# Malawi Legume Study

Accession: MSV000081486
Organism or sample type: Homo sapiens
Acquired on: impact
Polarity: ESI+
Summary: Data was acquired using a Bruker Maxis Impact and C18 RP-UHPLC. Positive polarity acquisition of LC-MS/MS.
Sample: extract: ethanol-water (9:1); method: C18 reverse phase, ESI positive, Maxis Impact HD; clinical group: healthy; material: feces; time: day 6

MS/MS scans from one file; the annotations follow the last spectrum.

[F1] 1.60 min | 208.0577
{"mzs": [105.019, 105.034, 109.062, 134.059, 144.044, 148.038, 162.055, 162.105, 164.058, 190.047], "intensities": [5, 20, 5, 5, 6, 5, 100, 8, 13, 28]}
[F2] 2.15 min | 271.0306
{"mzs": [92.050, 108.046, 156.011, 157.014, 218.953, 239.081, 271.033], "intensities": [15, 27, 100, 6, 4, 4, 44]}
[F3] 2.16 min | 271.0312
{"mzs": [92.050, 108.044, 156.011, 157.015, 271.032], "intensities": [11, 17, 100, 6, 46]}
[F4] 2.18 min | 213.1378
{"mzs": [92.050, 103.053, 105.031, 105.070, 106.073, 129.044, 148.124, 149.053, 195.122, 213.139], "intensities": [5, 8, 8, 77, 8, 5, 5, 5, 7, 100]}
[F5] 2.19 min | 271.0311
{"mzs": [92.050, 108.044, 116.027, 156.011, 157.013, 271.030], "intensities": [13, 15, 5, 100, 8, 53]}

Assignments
F1 (208.0577): Ion formula C10H10NO4+; adduct and structure open.
Fragment ions: m/z 105.019 C3H5O4+; m/z 105.034 C7H5O+; m/z 144.044 C9H6NO+ loss of CH2O2 + H2O; m/z 148.038 C8H6NO2+ loss of C2H4O2; m/z 162.055 C9H8NO2+ loss of CH2O2
F2 (271.0306): [M+H]+ of C9H10N4O2S2: sulfamethizole, Cc1nnc(NS(=O)(=O)c2ccc(N)cc2)s1. Class: Benzene and substituted derivatives.
Ranked candidates for C9H10N4O2S2 [M+H]+: sulfamethizole, Cc1nnc(NS(=O)(=O)c2ccc(N)cc2)s1, p=0.90; not listed, p=0.10
Fragment ions: m/z 92.050 C6H6N+; m/z 156.011 C6H6NO2S+; m/z 271.033 precursor
F3 (271.0312): Level 2: sulfamethizole | C9H10N4O2S2 | [M+H]+ | Cc1nnc(NS(=O)(=O)c2ccc(N)cc2)s1.
Fragment ions: m/z 92.050 C6H6N+; m/z 108.044 C6H6NO+; m/z 156.011 C6H6NO2S+; m/z 271.032 precursor
F4 (213.1378): Ion formula C14H17N2+; adduct and structure open.
Ranked candidates for C14H17N2 [M]+: 3-methyl-1-[(3-methylphenyl)methyl]pyridin-1-ium-2-amine, Cc1cccc(C[n+]2cccc(C)c2N)c1, p=0.16; 4-methyl-1-[(3-methylphenyl)methyl]pyridin-1-ium-2-amine, Cc1cccc(C[n+]2ccc(C)cc2N)c1, p=0.16; 5-methyl-1-[(3-methylphenyl)methyl]pyridin-1-ium-2-amine, Cc1cccc(C[n+]2cc(C)ccc2N)c1, p=0.13; not listed, p=0.55
Fragment ions: m/z 92.050 C6H6N+; m/z 103.053 C8H7+; m/z 105.070 C8H9+; m/z 129.044 C8H5N2+ loss of C6H12; m/z 213.139 precursor
F5 (271.0311): Neutral formula C9H10N4O2S2 ([M+H]+); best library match sulfamethizole, SMILES Cc1nnc(NS(=O)(=O)c2ccc(N)cc2)s1. Compound class: Benzenoids / Benzene and substituted derivatives.
Fragment ions: m/z 92.050 C6H6N+; m/z 108.044 C6H6NO+; m/z 116.027 C3H6N3S+; m/z 156.011 C6H6NO2S+; m/z 271.030 precursor
